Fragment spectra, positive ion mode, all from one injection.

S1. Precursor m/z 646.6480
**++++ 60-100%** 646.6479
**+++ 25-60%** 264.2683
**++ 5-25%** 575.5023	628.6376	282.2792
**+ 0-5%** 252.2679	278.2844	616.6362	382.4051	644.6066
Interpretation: The ion is C43H84NO2+. Class: Sphingolipids. (p = 0.93). RT = 9.0 min.
Fragment ions: m/z 646.6479 C43H84NO2+ (precursor); m/z 628.6376 C43H82NO+ (H2O lost); m/z 616.6362 C42H82NO+ (CH2O lost); m/z 282.2792 C18H36NO+; m/z 278.2844 C19H36N+; m/z 264.2683 C18H34N+; m/z 252.2679 C17H34N+

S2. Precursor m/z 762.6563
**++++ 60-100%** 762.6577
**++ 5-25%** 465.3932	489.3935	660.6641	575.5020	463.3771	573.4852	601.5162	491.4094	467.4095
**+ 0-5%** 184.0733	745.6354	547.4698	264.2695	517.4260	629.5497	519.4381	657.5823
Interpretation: The ion is C47H88NO6+. Class: Glycerolipids. (p = 1.00). RT = 9.3 min.
Fragment ions: m/z 762.6577 C47H88NO6+ (precursor); m/z 745.6354 C47H85O6+ (NH3 lost); m/z 660.6641 C44H86NO2+; m/z 657.5823 C43H77O4+; m/z 629.5497 C41H73O4+; m/z 601.5162 C39H69O4+; m/z 575.5020 C37H67O4+; m/z 573.4852 C37H65O4+; m/z 547.4698 C35H63O4+; m/z 519.4381 C33H59O4+; m/z 517.4260 C33H57O4+; m/z 491.4094 C31H55O4+; m/z 489.3935 C31H53O4+; m/z 467.4095 C29H55O4+; m/z 465.3932 C29H53O4+; m/z 463.3771 C29H51O4+; m/z 264.2695 C18H34N+; m/z 184.0733 C9H12O4+•

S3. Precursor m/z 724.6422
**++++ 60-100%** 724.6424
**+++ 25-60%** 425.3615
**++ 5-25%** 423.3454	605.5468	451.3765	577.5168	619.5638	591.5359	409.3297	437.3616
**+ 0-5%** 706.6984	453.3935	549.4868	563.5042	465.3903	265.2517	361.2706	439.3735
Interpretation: Lipid: TG 41:1 (C44H82O6, [M+NH4]+). RT = 9.3 min.
Fragment ions: m/z 724.6424 C44H86NO6+ (precursor); m/z 619.5638 C40H75O4+; m/z 605.5468 C39H73O4+; m/z 591.5359 C38H71O4+; m/z 577.5168 C37H69O4+; m/z 563.5042 C36H67O4+; m/z 549.4868 C35H65O4+; m/z 453.3935 C28H53O4+; m/z 451.3765 C28H51O4+; m/z 437.3616 C27H49O4+; m/z 425.3615 C26H49O4+; m/z 423.3454 C26H47O4+; m/z 409.3297 C25H45O4+; m/z 265.2517 C18H33O+

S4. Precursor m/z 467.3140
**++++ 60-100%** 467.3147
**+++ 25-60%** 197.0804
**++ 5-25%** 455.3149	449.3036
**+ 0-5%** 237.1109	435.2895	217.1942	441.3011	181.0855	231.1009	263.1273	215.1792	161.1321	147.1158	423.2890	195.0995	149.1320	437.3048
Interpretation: Formula only (level 4): ion C30H43O4+; adduct uncertain. RT = 9.4 min.
Fragment ions: m/z 467.3147 C30H43O4+ (precursor); m/z 449.3036 C30H41O3+ (H2O lost); m/z 441.3011 C28H41O4+ (C2H2 lost); m/z 435.2895 C29H39O3+ (CH4O lost); m/z 423.2890 C28H39O3+ (C2H4O lost); m/z 263.1273 C15H19O4+; m/z 237.1109 C13H17O4+; m/z 231.1009 C14H15O3+; m/z 217.1942 C16H25+; m/z 215.1792 C16H23+; m/z 197.0804 C10H13O4+; m/z 181.0855 C10H13O3+; m/z 161.1321 C12H17+

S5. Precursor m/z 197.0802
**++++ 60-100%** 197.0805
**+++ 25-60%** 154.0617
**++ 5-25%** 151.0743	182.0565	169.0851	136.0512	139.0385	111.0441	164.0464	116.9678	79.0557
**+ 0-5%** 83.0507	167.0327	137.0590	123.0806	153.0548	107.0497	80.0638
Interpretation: Ion C10H13O4+, likely [M+H]+ of C10H12O4; structure open. (p = 0.95). RT = 9.5 min.
Chance of each structure for C10H12O4 [M+H]+: 2,6-dimethoxy-3,5-dimethylcyclohexa-2,5-diene-1,4-dione, COC1=C(C)C(=O)C(C)=C(OC)C1=O 0.07; Aurantiogliocladin, COC1=C(OC)C(=O)C(C)=C(C)C1=O 0.05; 4,5-dimethoxy-3,6-dimethylcyclohexa-3,5-diene-1,2-dione, COC1=C(C)C(=O)C(=O)C(C)=C1OC 0.04; not listed 0.84
Fragment ions: m/z 197.0805 C10H13O4+ (precursor); m/z 182.0565 C9H10O4+•; m/z 169.0851 C9H13O3+ (CO lost); m/z 164.0464 C9H8O3+•; m/z 154.0617 C8H10O3+•; m/z 153.0548 C8H9O3+ (C2H4O lost); m/z 139.0385 C7H7O3+ (C3H6O lost); m/z 137.0590 C8H9O2+ (C2H4O2 lost); m/z 136.0512 C8H8O2+•; m/z 123.0806 C8H11O+ (C2H2O3 lost); m/z 111.0441 C6H7O2+ (C4H6O2 lost); m/z 107.0497 C7H7O+ (C3H6O3 lost)

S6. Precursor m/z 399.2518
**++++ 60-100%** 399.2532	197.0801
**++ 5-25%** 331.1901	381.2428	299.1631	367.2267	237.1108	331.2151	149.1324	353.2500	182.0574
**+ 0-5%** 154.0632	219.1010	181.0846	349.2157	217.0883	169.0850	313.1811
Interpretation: The ion is C25H35O4+. (p = 0.98). RT = 9.5 min.
Fragment ions: m/z 399.2532 C25H35O4+ (precursor); m/z 381.2428 C25H33O3+ (H2O lost); m/z 367.2267 C24H31O3+ (CH4O lost); m/z 353.2500 C24H33O2+ (CH2O2 lost); m/z 349.2157 C24H29O2+ (CH6O2 lost); m/z 331.1901 C20H27O4+ (C5H8 lost); m/z 313.1811 C20H25O3+ (C5H10O lost); m/z 299.1631 C19H23O3+; m/z 237.1108 C13H17O4+; m/z 219.1010 C13H15O3+; m/z 197.0801 C10H13O4+; m/z 169.0850 C9H13O3+; m/z 149.1324 C11H17+

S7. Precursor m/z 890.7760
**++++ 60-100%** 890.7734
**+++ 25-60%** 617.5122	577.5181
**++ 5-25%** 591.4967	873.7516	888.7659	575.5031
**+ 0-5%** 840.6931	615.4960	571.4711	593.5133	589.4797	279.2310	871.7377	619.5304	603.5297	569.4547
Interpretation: Formula only (level 4): ion C55H104NO7+; adduct uncertain. RT = 9.5 min.
Fragment ions: m/z 890.7734 C55H104NO7+ (precursor); m/z 873.7516 C55H101O7+ (NH3 lost); m/z 617.5122 C39H69O5+; m/z 593.5133 C37H69O5+; m/z 591.4967 C37H67O5+; m/z 589.4797 C37H65O5+; m/z 577.5181 C37H69O4+; m/z 575.5031 C37H67O4+; m/z 279.2310 C18H31O2+

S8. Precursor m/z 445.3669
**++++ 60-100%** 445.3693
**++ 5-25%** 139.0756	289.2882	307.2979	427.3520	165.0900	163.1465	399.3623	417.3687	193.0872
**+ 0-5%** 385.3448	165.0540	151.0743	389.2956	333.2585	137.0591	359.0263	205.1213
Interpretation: The ion is C29H49O3+. (p = 0.99). RT = 9.6 min.
Fragment ions: m/z 445.3693 C29H49O3+ (precursor); m/z 399.3623 C28H47O+ (CH2O2 lost); m/z 385.3448 C27H45O+ (C2H4O2 lost); m/z 307.2979 C21H39O+; m/z 289.2882 C21H37+; m/z 205.1213 C13H17O2+; m/z 193.0872 C11H13O3+; m/z 165.0540 C9H9O3+; m/z 139.0756 C8H11O2+; m/z 137.0591 C8H9O2+

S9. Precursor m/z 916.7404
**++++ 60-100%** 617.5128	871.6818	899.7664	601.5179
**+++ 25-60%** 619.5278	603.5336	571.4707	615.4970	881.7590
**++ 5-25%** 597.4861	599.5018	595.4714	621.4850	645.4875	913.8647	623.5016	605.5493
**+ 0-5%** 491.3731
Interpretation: Ion formula probably C59H98NO6+. RT = 9.6 min.
Fragment ions: m/z 871.6818 C57H91O6+ (C2H7N lost); m/z 645.4875 C43H65O4+; m/z 623.5016 C41H67O4+; m/z 621.4850 C41H65O4+; m/z 619.5278 C39H71O5+; m/z 617.5128 C39H69O5+; m/z 615.4970 C39H67O5+; m/z 605.5493 C39H73O4+; m/z 603.5336 C39H71O4+; m/z 601.5179 C39H69O4+; m/z 599.5018 C39H67O4+; m/z 597.4861 C39H65O4+; m/z 595.4714 C39H63O4+; m/z 571.4707 C37H63O4+; m/z 491.3731 C30H51O5+

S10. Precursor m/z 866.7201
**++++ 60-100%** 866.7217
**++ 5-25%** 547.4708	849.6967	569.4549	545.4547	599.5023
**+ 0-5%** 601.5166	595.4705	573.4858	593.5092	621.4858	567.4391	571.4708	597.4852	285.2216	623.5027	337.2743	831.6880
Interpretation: Lipid: TG 52:7 (C55H92O6, [M+NH4]+). Only the total of carbons and double bonds is known. RT = 9.6 min.
Fragment ions: m/z 866.7217 C55H96NO6+ (precursor); m/z 849.6967 C55H93O6+ (NH3 lost); m/z 831.6880 C55H91O5+ (H2O + NH3 lost); m/z 623.5027 C41H67O4+; m/z 621.4858 C41H65O4+; m/z 601.5166 C39H69O4+; m/z 599.5023 C39H67O4+; m/z 597.4852 C39H65O4+; m/z 595.4705 C39H63O4+; m/z 573.4858 C37H65O4+; m/z 571.4708 C37H63O4+; m/z 569.4549 C37H61O4+; m/z 567.4391 C37H59O4+; m/z 547.4708 C35H63O4+; m/z 545.4547 C35H61O4+; m/z 337.2743 C21H37O3+; m/z 285.2216 C20H29O+

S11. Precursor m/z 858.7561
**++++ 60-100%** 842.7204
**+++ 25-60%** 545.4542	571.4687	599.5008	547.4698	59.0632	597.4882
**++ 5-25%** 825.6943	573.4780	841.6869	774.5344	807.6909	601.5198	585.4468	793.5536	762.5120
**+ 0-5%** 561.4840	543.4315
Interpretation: The ion is C54H100NO6+. Class: Glycerolipids. (p = 0.93). RT = 9.7 min.
Fragment ions: m/z 842.7204 C53H96NO6+ (CH4 lost); m/z 601.5198 C39H69O4+; m/z 599.5008 C39H67O4+; m/z 573.4780 C36H63NO4+•; m/z 571.4687 C37H63O4+; m/z 547.4698 C35H63O4+; m/z 545.4542 C35H61O4+

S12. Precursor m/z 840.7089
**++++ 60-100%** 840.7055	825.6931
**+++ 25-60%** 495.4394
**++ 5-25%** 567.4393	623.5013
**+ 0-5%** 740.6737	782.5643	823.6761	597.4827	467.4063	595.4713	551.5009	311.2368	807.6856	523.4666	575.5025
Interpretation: [M+NH4]+ of TG 50:6, C53H90O6 (rule-based lipid annotation). Only the total of carbons and double bonds is known. RT = 9.7 min.
Fragment ions: m/z 840.7055 C53H94NO6+ (precursor); m/z 823.6761 C53H91O6+ (NH3 lost); m/z 623.5013 C41H67O4+; m/z 595.4713 C39H63O4+; m/z 567.4393 C37H59O4+; m/z 495.4394 C31H59O4+

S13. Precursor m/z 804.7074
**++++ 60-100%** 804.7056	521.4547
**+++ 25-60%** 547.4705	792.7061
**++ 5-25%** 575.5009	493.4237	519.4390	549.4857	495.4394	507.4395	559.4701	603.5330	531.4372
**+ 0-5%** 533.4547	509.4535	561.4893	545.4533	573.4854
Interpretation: The ion is C50H94NO6+. Class: Glycerolipids. (p = 0.99). RT = 9.8 min.
Fragment ions: m/z 804.7056 C50H94NO6+ (precursor); m/z 603.5330 C39H71O4+; m/z 575.5009 C37H67O4+; m/z 573.4854 C37H65O4+; m/z 561.4893 C36H65O4+; m/z 559.4701 C36H63O4+; m/z 549.4857 C35H65O4+; m/z 547.4705 C35H63O4+; m/z 545.4533 C35H61O4+; m/z 533.4547 C34H61O4+; m/z 521.4547 C33H61O4+; m/z 519.4390 C33H59O4+; m/z 509.4535 C32H61O4+; m/z 507.4395 C32H59O4+; m/z 495.4394 C31H59O4+; m/z 493.4237 C31H57O4+

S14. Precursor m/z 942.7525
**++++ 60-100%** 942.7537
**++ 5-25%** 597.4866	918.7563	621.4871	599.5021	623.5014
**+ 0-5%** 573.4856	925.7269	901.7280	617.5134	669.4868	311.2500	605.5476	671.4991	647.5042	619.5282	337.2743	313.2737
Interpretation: The ion is C61H100NO6+. Class: Glycerolipids. (p = 0.97). RT = 9.8 min.
Fragment ions: m/z 942.7537 C61H100NO6+ (precursor); m/z 925.7269 C61H97O6+ (NH3 lost); m/z 901.7280 C59H97O6+ (C2H3N lost); m/z 669.4868 C45H65O4+; m/z 647.5042 C43H67O4+; m/z 623.5014 C41H67O4+; m/z 621.4871 C41H65O4+; m/z 617.5134 C39H69O5+; m/z 605.5476 C39H73O4+; m/z 599.5021 C39H67O4+; m/z 597.4866 C39H65O4+; m/z 573.4856 C37H65O4+; m/z 337.2743 C21H37O3+; m/z 313.2737 C19H37O3+

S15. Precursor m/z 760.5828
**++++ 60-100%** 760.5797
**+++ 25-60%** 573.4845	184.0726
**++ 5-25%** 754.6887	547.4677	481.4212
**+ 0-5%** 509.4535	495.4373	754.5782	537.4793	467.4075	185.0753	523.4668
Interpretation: phosphatidylcholine; PC 34:1; C42H82NO8P; [M+H]+. Only the total of carbons and double bonds is known. RT = 9.9 min.
Fragment ions: m/z 760.5797 C42H83NO8P+ (precursor); m/z 509.4535 C32H61O4+; m/z 184.0726 C5H15NO4P+

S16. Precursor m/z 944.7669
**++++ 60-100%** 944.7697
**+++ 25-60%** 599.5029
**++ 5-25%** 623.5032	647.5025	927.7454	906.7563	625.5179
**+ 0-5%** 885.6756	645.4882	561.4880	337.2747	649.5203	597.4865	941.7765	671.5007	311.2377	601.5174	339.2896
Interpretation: The ion is C61H102NO6+. Class: Glycerolipids. (p = 1.00). RT = 9.9 min.
Fragment ions: m/z 944.7697 C61H102NO6+ (precursor); m/z 927.7454 C61H99O6+ (NH3 lost); m/z 906.7563 C58H100NO6+ (C3H2 lost); m/z 671.5007 C45H67O4+; m/z 649.5203 C43H69O4+; m/z 647.5025 C43H67O4+; m/z 645.4882 C43H65O4+; m/z 625.5179 C41H69O4+; m/z 623.5032 C41H67O4+; m/z 601.5174 C39H69O4+; m/z 599.5029 C39H67O4+; m/z 597.4865 C39H65O4+; m/z 561.4880 C36H65O4+; m/z 337.2747 C21H37O3+; m/z 311.2377 C22H31O+

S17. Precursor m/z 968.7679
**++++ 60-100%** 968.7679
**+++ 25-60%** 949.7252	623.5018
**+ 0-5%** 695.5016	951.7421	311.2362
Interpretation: Lipid: TG 60:12 (C63H98O6, [M+NH4]+). RT = 9.9 min.
Fragment ions: m/z 968.7679 C63H102NO6+ (precursor); m/z 951.7421 C63H99O6+ (NH3 lost); m/z 695.5016 C47H67O4+; m/z 623.5018 C41H67O4+

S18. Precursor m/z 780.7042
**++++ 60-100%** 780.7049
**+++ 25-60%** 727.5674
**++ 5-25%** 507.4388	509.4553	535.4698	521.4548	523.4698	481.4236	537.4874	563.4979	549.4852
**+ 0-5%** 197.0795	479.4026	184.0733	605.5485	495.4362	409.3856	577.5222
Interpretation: triacylglycerol; TG 45:1; C48H90O6; [M+NH4]+. RT = 9.9 min.
Fragment ions: m/z 780.7049 C48H94NO6+ (precursor); m/z 605.5485 C39H73O4+; m/z 577.5222 C37H69O4+; m/z 549.4852 C35H65O4+; m/z 537.4874 C34H65O4+; m/z 535.4698 C34H63O4+; m/z 523.4698 C33H63O4+; m/z 521.4548 C33H61O4+; m/z 509.4553 C32H61O4+; m/z 507.4388 C32H59O4+; m/z 481.4236 C30H57O4+; m/z 409.3856 C30H49+

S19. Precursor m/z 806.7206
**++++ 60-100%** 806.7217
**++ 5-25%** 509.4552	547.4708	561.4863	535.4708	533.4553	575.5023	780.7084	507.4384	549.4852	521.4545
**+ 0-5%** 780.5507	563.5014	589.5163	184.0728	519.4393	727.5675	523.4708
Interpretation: The ion is C50H96NO6+. Class: Glycerolipids. (p = 1.00). RT = 9.9 min.
Fragment ions: m/z 806.7217 C50H96NO6+ (precursor); m/z 780.7084 C48H94NO6+ (C2H2 lost); m/z 589.5163 C38H69O4+; m/z 575.5023 C37H67O4+; m/z 563.5014 C36H67O4+; m/z 561.4863 C36H65O4+; m/z 549.4852 C35H65O4+; m/z 547.4708 C35H63O4+; m/z 535.4708 C34H63O4+; m/z 533.4553 C34H61O4+; m/z 523.4708 C33H63O4+; m/z 521.4545 C33H61O4+; m/z 519.4393 C33H59O4+; m/z 509.4552 C32H61O4+; m/z 507.4384 C32H59O4+

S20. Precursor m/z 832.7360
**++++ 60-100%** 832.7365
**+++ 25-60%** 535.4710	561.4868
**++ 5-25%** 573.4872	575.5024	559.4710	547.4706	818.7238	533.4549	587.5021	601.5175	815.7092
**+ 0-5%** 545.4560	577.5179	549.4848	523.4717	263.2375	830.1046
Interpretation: The ion is C52H98NO6+. Class: Glycerolipids. (p = 1.00). RT = 10.0 min.
Fragment ions: m/z 832.7365 C52H98NO6+ (precursor); m/z 818.7238 C51H96NO6+ (CH2 lost); m/z 815.7092 C52H95O6+ (NH3 lost); m/z 601.5175 C39H69O4+; m/z 587.5021 C38H67O4+; m/z 577.5179 C37H69O4+; m/z 575.5024 C37H67O4+; m/z 573.4872 C37H65O4+; m/z 561.4868 C36H65O4+; m/z 559.4710 C36H63O4+; m/z 549.4848 C35H65O4+; m/z 547.4706 C35H63O4+; m/z 545.4560 C35H61O4+; m/z 535.4710 C34H63O4+; m/z 533.4549 C34H61O4+; m/z 523.4717 C33H63O4+; m/z 263.2375 C18H31O+

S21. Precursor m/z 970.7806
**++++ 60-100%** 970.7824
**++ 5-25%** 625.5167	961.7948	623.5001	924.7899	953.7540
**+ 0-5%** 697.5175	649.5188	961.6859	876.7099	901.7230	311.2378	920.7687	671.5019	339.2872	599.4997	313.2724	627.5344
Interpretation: Lipid: TG 60:11 (C63H100O6, [M+NH4]+). Sum composition; the individual chains are not resolved. RT = 10.0 min.
Fragment ions: m/z 970.7824 C63H104NO6+ (precursor); m/z 953.7540 C63H101O6+ (NH3 lost); m/z 920.7687 C59H102NO6+ (C4H2 lost); m/z 901.7230 C59H97O6+ (C4H7N lost); m/z 876.7099 C56H94NO6+ (C7H10 lost); m/z 697.5175 C47H69O4+; m/z 671.5019 C45H67O4+; m/z 649.5188 C43H69O4+; m/z 625.5167 C41H69O4+; m/z 623.5001 C41H67O4+; m/z 311.2378 C22H31O+

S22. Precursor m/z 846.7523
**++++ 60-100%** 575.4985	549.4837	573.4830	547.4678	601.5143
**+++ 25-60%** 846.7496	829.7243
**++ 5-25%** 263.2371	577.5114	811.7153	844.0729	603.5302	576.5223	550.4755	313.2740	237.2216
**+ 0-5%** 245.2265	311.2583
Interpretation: [M+NH4]+ of TG 50:3, C53H96O6 (rule-based lipid annotation). RT = 10.1 min.
Fragment ions: m/z 846.7496 C53H100NO6+ (precursor); m/z 829.7243 C53H97O6+ (NH3 lost); m/z 811.7153 C53H95O5+ (H2O + NH3 lost); m/z 576.5223 C33H70NO6+; m/z 313.2740 C19H37O3+; m/z 311.2583 C19H35O3+; m/z 263.2371 C18H31O+; m/z 245.2265 C18H29+; m/z 237.2216 C16H29O+

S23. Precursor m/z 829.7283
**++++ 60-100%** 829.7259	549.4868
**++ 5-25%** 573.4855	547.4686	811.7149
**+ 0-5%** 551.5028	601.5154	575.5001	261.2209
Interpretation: Ion C53H97O6+, likely [M+H]+ of C53H96O6; structure open. Class: Glycerolipids. (p = 0.93). RT = 10.1 min.
Fragment ions: m/z 829.7259 C53H97O6+ (precursor); m/z 811.7149 C53H95O5+ (H2O lost); m/z 575.5001 C37H67O4+; m/z 573.4855 C37H65O4+; m/z 551.5028 C35H67O4+; m/z 549.4868 C35H65O4+

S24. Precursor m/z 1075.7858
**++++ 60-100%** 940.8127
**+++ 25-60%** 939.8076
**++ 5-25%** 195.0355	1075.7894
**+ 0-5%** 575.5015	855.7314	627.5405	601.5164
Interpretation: Not annotated. RT = 10.3 min

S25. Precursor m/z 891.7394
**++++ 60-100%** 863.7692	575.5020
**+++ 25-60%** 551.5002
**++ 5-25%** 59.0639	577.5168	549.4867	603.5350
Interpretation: Unassigned. RT = 10.3 min

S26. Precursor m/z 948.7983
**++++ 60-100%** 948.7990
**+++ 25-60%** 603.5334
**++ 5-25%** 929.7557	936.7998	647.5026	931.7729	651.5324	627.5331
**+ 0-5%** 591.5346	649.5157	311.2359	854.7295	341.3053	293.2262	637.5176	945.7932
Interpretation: The ion is C61H106NO6+. Class: Glycerolipids. (p = 0.96). RT = 10.3 min.
Fragment ions: m/z 948.7990 C61H106NO6+ (precursor); m/z 931.7729 C61H103O6+ (NH3 lost); m/z 854.7295 C54H96NO6+ (C7H10 lost); m/z 651.5324 C43H71O4+; m/z 649.5157 C43H69O4+; m/z 647.5026 C43H67O4+; m/z 627.5331 C41H71O4+; m/z 603.5334 C39H71O4+; m/z 591.5346 C38H71O4+; m/z 341.3053 C21H41O3+; m/z 311.2359 C22H31O+

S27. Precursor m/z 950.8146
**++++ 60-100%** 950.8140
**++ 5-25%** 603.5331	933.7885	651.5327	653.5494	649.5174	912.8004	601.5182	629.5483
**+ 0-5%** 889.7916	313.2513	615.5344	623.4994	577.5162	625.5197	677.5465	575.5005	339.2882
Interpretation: The ion is C61H108NO6+. Class: Glycerolipids. (p = 1.00). RT = 10.4 min.
Fragment ions: m/z 950.8140 C61H108NO6+ (precursor); m/z 933.7885 C61H105O6+ (NH3 lost); m/z 912.8004 C58H106NO6+ (C3H2 lost); m/z 889.7916 C59H103NO4+•; m/z 677.5465 C45H73O4+; m/z 653.5494 C43H73O4+; m/z 651.5327 C43H71O4+; m/z 649.5174 C43H69O4+; m/z 629.5483 C41H73O4+; m/z 625.5197 C41H69O4+; m/z 615.5344 C40H71O4+; m/z 603.5331 C39H71O4+; m/z 601.5182 C39H69O4+; m/z 577.5162 C37H69O4+; m/z 575.5005 C37H67O4+; m/z 339.2882 C21H39O3+; m/z 313.2513 C22H33O+

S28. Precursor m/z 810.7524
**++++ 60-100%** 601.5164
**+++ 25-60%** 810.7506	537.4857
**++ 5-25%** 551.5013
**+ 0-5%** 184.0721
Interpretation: Level 3: TG 47:0 | C50H96O6 | [M+NH4]+. RT = 10.4 min.
Fragment ions: m/z 810.7506 C50H100NO6+ (precursor); m/z 551.5013 C35H67O4+; m/z 537.4857 C34H65O4+

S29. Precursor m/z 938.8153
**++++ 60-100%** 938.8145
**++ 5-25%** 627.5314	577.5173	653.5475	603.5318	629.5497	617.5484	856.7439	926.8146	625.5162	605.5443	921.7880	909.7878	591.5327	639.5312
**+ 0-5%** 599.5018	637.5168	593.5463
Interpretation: The ion is C60H108NO6+. Class: Glycerolipids. (p = 0.97). RT = 10.5 min.
Fragment ions: m/z 938.8145 C60H108NO6+ (precursor); m/z 921.7880 C60H105O6+ (NH3 lost); m/z 909.7878 C59H105O6+ (CH3N lost); m/z 856.7439 C54H98NO6+ (C6H10 lost); m/z 653.5475 C43H73O4+; m/z 639.5312 C42H71O4+; m/z 637.5168 C42H69O4+; m/z 629.5497 C41H73O4+; m/z 627.5314 C41H71O4+; m/z 625.5162 C41H69O4+; m/z 617.5484 C40H73O4+; m/z 603.5318 C39H71O4+; m/z 599.5018 C39H67O4+; m/z 591.5327 C38H71O4+; m/z 577.5173 C37H69O4+

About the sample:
Organism or sample type: Rattus norvegicus
Preparation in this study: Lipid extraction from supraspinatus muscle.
Setting: left shoulder
Health: rotator cuff tear
Time: 60 days after surgery
Material: supraspinatus muscle
Data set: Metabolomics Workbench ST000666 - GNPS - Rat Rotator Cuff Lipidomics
